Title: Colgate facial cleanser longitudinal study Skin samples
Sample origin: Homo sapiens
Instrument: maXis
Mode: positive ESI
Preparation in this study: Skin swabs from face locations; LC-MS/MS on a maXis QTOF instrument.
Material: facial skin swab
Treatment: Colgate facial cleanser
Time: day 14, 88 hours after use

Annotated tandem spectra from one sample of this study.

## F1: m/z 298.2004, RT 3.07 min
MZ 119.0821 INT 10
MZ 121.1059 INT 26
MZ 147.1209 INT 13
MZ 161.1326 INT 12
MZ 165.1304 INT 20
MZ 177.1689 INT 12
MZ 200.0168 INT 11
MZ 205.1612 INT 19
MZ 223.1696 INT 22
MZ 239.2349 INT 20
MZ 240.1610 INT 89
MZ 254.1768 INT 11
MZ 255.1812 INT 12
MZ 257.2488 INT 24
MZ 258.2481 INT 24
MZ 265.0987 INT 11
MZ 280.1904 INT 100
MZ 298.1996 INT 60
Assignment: The ion is C16H28NO4+.
Peaks: 161.1326 = C12H17+ | 223.1696 = C14H23O2+ (C2H5NO2 lost) | 240.1610 = C13H22NO3+ (C3H6O lost) | 280.1904 = C16H26NO3+ (H2O lost) | 298.1996 = C16H28NO4+ (precursor)

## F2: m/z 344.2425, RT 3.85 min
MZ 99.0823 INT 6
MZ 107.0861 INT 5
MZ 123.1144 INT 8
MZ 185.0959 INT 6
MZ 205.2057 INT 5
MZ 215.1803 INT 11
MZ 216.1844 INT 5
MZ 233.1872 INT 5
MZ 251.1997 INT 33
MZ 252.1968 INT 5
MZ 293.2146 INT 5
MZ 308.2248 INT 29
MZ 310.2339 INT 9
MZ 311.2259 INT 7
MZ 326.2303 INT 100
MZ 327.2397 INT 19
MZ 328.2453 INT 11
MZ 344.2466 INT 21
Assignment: The ion is C18H34NO5+.
Peaks: 107.0861 = C8H11+ | 185.0959 = C13H13O+ | 215.1803 = C16H23+ | 251.1997 = C16H27O2+ (C2H7NO3 lost) | 252.1968 = C15H26NO2+ (C3H8O3 lost) | 326.2303 = C18H32NO4+ (H2O lost) | 344.2466 = C18H34NO5+ (precursor)

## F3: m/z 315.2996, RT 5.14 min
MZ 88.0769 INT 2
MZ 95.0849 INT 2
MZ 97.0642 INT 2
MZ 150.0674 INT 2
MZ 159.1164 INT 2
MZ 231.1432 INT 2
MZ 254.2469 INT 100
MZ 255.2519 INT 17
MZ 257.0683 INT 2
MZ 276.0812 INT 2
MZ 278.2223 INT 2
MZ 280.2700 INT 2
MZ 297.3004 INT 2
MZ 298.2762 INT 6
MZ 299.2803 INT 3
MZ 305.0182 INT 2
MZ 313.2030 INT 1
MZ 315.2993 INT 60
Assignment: Ion C18H39N2O2+, likely [M+H]+ of C18H38N2O2; structure open.
Candidates for C18H38N2O2 [M+H]+, with the chance of each: N-[2-(2-hydroxyethylamino)ethyl]tetradecanamide, CCCCCCCCCCCCCC(=O)NCCNCCO: 0.30 | N-(2-aminoethyl)-N-(2-hydroxyethyl)tetradecanamide, CCCCCCCCCCCCCC(=O)N(CCN)CCO: 0.07 | something else: 0.63
Peaks: 254.2469 = C16H32NO+ (C2H7NO lost) | 315.2993 = C18H39N2O2+ (precursor)

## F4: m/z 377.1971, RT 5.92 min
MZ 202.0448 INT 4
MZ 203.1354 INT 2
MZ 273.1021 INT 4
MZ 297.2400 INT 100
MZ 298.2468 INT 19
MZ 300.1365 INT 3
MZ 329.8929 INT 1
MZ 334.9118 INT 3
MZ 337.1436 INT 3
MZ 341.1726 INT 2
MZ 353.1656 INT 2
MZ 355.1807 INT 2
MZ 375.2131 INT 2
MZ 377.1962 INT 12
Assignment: Ion C16H34NaO6S+, likely [M+Na]+ of C16H34O6S; structure open. Likely class: Organic sulfuric acids and derivatives.
Candidates for C16H34O6S [M+Na]+, with the chance of each: 2-(2-dodecoxyethoxy)ethyl hydrogen sulfate, CCCCCCCCCCCCOCCOCCOS(=O)(=O)O: 0.46 | something else: 0.54
Peaks: 297.2400 = C16H34NaO3+ (SO3 lost) | 377.1962 = C16H34NaO6S+ (precursor)

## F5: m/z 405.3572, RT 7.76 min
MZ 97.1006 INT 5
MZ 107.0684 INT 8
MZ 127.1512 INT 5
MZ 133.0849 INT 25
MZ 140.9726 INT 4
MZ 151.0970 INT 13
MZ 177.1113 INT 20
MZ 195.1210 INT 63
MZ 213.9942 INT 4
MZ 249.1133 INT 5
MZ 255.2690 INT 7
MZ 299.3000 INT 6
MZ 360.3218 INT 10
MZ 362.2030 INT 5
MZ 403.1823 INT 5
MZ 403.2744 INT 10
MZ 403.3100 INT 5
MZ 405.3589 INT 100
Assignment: Ion C23H49O5+, likely [M+H]+ of C23H48O5; structure open.
Candidates for C23H48O5 [M+H]+, with the chance of each: 2-[2-[2-(2-pentadecoxyethoxy)ethoxy]ethoxy]ethanol, CCCCCCCCCCCCCCCOCCOCCOCCOCCO: 0.29 | 1-[2-[2-[2-(2-heptoxyethoxy)ethoxy]ethoxy]ethoxy]octane, CCCCCCCCOCCOCCOCCOCCOCCCCCCC: 0.06 | 1-[2-[2-[2-(2-pentoxyethoxy)ethoxy]ethoxy]ethoxy]decane, CCCCCCCCCCOCCOCCOCCOCCOCCCCC: 0.06 | 2-[2-[2-(4-tridecoxybutoxy)ethoxy]ethoxy]ethanol, CCCCCCCCCCCCCOCCCCOCCOCCOCCO: 0.03 | 2-[2-[2-(2-pentadecan-8-yloxyethoxy)ethoxy]ethoxy]ethanol, CCCCCCCC(CCCCCCC)OCCOCCOCCOCCO: 0.03 | something else: 0.53
Peaks: 97.1006 = C7H13+ | 151.0970 = C6H15O4+ | 195.1210 = C8H19O5+ | 255.2690 = C17H35O+ | 405.3589 = C23H49O5+ (precursor)

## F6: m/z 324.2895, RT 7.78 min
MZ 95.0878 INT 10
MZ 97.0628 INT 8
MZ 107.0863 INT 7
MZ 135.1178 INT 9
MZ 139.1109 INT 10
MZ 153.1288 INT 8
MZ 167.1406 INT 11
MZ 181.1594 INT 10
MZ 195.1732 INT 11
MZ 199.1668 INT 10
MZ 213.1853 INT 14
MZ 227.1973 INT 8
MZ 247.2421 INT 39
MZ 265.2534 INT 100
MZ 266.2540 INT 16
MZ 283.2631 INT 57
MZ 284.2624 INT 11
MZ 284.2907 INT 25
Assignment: The ion is C20H38NO2+.
Peaks: 107.0863 = C8H11+ | 135.1178 = C10H15+ | 139.1109 = C9H15O+ | 181.1594 = C12H21O+ | 195.1732 = C13H23O+ | 213.1853 = C13H25O2+ | 247.2421 = C18H31+ (C2H7NO2 lost) | 265.2534 = C18H33O+ (C2H5NO lost) | 283.2631 = C18H35O2+ (C2H3N lost)

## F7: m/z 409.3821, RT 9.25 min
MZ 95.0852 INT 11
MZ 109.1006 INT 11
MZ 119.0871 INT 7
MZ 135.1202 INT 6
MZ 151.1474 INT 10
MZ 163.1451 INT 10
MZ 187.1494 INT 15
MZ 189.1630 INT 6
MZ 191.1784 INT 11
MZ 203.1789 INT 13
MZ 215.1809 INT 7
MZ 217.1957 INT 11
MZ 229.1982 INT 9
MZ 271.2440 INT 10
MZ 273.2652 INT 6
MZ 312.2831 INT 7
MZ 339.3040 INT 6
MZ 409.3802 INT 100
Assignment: The ion is C30H49+.
Peaks: 95.0852 = C7H11+ | 109.1006 = C8H13+ | 151.1474 = C11H19+ | 187.1494 = C14H19+ | 189.1630 = C14H21+ | 191.1784 = C14H23+ | 203.1789 = C15H23+ | 215.1809 = C16H23+ | 217.1957 = C16H25+ | 339.3040 = C25H39+ (C5H10 lost) | 409.3802 = C30H49+ (precursor)
